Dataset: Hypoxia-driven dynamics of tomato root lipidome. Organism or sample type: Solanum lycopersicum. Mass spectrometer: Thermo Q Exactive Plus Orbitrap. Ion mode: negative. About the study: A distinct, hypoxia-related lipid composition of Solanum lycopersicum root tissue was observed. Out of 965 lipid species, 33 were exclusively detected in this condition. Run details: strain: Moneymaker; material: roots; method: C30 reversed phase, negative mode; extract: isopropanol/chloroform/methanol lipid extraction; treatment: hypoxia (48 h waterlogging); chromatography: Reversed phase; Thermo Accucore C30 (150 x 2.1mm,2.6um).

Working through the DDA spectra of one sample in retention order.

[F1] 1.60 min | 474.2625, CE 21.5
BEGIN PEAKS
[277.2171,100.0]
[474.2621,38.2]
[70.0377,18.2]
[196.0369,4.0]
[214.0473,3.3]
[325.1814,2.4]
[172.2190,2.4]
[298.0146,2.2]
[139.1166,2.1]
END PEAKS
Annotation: [M-H]- of LPE 18:3, C23H42NO7P (rule-based lipid annotation). Double-bond position and branching are not determined.
Peak formulas, by exact mass: 474.2621: C23H41NO7P- (precursor); 277.2171: C18H29O2-

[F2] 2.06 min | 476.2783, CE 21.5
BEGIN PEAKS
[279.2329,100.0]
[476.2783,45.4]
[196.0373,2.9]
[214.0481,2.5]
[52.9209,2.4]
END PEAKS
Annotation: Ion C23H43NO7P-, likely [M-H]- of C23H44NO7P; structure open. Class: Glycerophospholipids. (p = 1.00).
Peak formulas, by exact mass: 476.2783: C23H43NO7P- (precursor); 279.2329: C18H31O2-

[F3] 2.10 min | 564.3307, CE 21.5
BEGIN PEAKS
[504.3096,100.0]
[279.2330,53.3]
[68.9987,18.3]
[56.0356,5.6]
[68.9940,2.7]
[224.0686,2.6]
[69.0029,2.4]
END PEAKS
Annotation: Lipid: LPC 18:2 (C26H50NO7P, [M+HCOO]-).
Peak formulas, by exact mass: 504.3096: C25H47NO7P-; 279.2330: C18H31O2-; 68.9987: C3HO2-

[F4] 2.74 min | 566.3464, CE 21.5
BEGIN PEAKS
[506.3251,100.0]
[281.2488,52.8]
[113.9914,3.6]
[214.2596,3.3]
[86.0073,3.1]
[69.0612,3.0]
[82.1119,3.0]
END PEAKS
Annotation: [M+HCOO]- of LPC 18:1, C26H52NO7P (rule-based lipid annotation). Double-bond position and branching are not determined.
Peak formulas, by exact mass: 506.3251: C25H49NO7P-; 281.2488: C18H33O2-

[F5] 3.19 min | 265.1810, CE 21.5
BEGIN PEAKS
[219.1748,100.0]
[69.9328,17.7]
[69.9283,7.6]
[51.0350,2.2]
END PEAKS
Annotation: Ion formula C16H25O3-; adduct and structure open. (p = 0.97).
Peak formulas, by exact mass: 219.1748: C15H23O-

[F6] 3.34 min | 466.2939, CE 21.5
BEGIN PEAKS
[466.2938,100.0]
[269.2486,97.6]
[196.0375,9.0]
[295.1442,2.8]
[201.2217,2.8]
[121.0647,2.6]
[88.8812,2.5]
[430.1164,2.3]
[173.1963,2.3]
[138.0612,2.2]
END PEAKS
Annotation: Lipid: LPE 17:0 (C22H46NO7P, [M-H]-). The spectrum gives chain length, not branching or attachment site.
Peak formulas, by exact mass: 466.2938: C22H45NO7P- (precursor); 269.2486: C17H33O2-; 196.0375: C5H11NO5P-

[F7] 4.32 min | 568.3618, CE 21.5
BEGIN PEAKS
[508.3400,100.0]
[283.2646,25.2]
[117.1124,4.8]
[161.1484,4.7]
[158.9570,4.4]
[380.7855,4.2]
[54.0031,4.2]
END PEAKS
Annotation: lysophosphatidylcholine; LPC 18:0; C26H54NO7P; [M+HCOO]-. The spectrum gives chain length, not branching or attachment site.
Peak formulas, by exact mass: 508.3400: C25H51NO7P-; 283.2646: C18H35O2-

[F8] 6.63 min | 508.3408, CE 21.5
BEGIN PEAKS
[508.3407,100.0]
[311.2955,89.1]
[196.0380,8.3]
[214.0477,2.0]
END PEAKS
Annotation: Lipid: LPE 20:0 (C25H52NO7P, [M-H]-).
Peak formulas, by exact mass: 508.3407: C25H51NO7P- (precursor); 311.2955: C20H39O2-; 196.0380: C5H11NO5P-

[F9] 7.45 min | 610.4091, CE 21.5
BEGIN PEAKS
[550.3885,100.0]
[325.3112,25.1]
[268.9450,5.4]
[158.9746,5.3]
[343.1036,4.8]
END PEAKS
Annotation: Level 3: LPC 21:0 | C29H60NO7P | [M+HCOO]-.
Peak formulas, by exact mass: 550.3885: C28H57NO7P-; 325.3112: C21H41O2-

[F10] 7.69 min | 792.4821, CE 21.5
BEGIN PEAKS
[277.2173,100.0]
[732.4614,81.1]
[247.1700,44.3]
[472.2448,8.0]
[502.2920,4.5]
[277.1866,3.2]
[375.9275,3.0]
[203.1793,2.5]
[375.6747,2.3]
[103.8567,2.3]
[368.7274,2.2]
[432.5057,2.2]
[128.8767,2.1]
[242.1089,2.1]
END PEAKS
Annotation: Fragments are those of a phosphatidylcholine. Mass fits PC 16:4_18:3, C42H70NO8P, as [M+HCOO]-.
Peak formulas, by exact mass: 732.4614: C41H67NO8P-; 277.2173: C18H29O2-; 247.1700: C16H23O2-

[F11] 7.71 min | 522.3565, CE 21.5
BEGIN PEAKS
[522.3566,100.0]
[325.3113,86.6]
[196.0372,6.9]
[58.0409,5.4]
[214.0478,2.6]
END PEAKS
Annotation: lysophosphatidylethanolamine; LPE 21:0; C26H54NO7P; [M-H]-. The spectrum gives chain length, not branching or attachment site.
Peak formulas, by exact mass: 522.3566: C26H53NO7P- (precursor); 325.3113: C21H41O2-; 196.0372: C5H11NO5P-

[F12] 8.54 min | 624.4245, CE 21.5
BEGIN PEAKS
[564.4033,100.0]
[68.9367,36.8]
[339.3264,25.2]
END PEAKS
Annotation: Lipid: LPC 22:0 (C30H62NO7P, [M+HCOO]-).
Peak formulas, by exact mass: 564.4033: C29H59NO7P-; 339.3264: C22H43O2-

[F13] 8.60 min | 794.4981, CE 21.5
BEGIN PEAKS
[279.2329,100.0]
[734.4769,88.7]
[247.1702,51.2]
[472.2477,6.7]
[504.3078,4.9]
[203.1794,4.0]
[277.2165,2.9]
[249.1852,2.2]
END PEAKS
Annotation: Fragments are those of a phosphatidylcholine. Mass fits PC 16:4_18:2, C42H72NO8P, as [M+HCOO]-. Double-bond positions are not determined.
Peak formulas, by exact mass: 734.4769: C41H69NO8P-; 472.2477: C23H39NO7P-; 279.2329: C18H31O2-; 247.1702: C16H23O2-

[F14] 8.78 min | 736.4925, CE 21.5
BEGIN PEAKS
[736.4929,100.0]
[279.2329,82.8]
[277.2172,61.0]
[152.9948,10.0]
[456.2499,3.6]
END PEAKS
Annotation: Ion C41H71NO8P-, likely [M-H]- of C41H72NO8P; structure open. Class: Glycerophospholipids. (p = 1.00).
Peak formulas, by exact mass: 736.4929: C41H71NO8P- (precursor); 279.2329: C18H31O2-; 277.2172: C18H29O2-; 152.9948: C3H6O5P-

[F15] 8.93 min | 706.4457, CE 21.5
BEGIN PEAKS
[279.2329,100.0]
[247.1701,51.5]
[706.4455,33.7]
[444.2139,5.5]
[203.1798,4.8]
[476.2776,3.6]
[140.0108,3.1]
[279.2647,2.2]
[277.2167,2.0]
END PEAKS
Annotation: Head-group and chain ions give phosphatidylethanolamine: PE 16:4_18:2, C39H66NO8P, [M-H]-.
Peak formulas, by exact mass: 706.4455: C39H65NO8P- (precursor); 279.2329: C18H31O2-; 247.1701: C16H23O2-; 203.1798: C15H23-

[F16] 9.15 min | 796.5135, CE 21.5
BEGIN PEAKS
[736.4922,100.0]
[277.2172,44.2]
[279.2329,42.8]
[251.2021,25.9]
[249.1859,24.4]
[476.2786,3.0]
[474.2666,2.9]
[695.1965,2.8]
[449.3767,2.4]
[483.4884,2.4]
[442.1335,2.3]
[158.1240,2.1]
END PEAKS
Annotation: Fragments are those of a phosphatidylcholine. Mass fits PC 34:5, C42H74NO8P, as [M+HCOO]-.
Peak formulas, by exact mass: 736.4922: C41H71NO8P-; 279.2329: C18H31O2-; 277.2172: C18H29O2-; 251.2021: C16H27O2-; 249.1859: C16H25O2-

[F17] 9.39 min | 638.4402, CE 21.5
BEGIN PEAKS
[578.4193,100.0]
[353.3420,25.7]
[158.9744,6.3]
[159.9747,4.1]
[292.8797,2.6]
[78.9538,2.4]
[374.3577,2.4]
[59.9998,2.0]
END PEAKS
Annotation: LPC 23:0, C31H64NO7P, [M+HCOO]-; lysophosphatidylcholine by its class-specific fragments. The spectrum gives chain length, not branching or attachment site.
Peak formulas, by exact mass: 578.4193: C30H61NO7P-; 353.3420: C23H45O2-

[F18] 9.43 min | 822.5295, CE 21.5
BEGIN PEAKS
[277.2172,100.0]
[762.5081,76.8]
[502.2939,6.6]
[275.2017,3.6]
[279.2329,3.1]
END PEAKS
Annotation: phosphatidylcholine; PC 18:3_18:3; C44H76NO8P; [M+HCOO]-.
Peak formulas, by exact mass: 762.5081: C43H73NO8P-; 502.2939: C25H45NO7P-; 277.2172: C18H29O2-
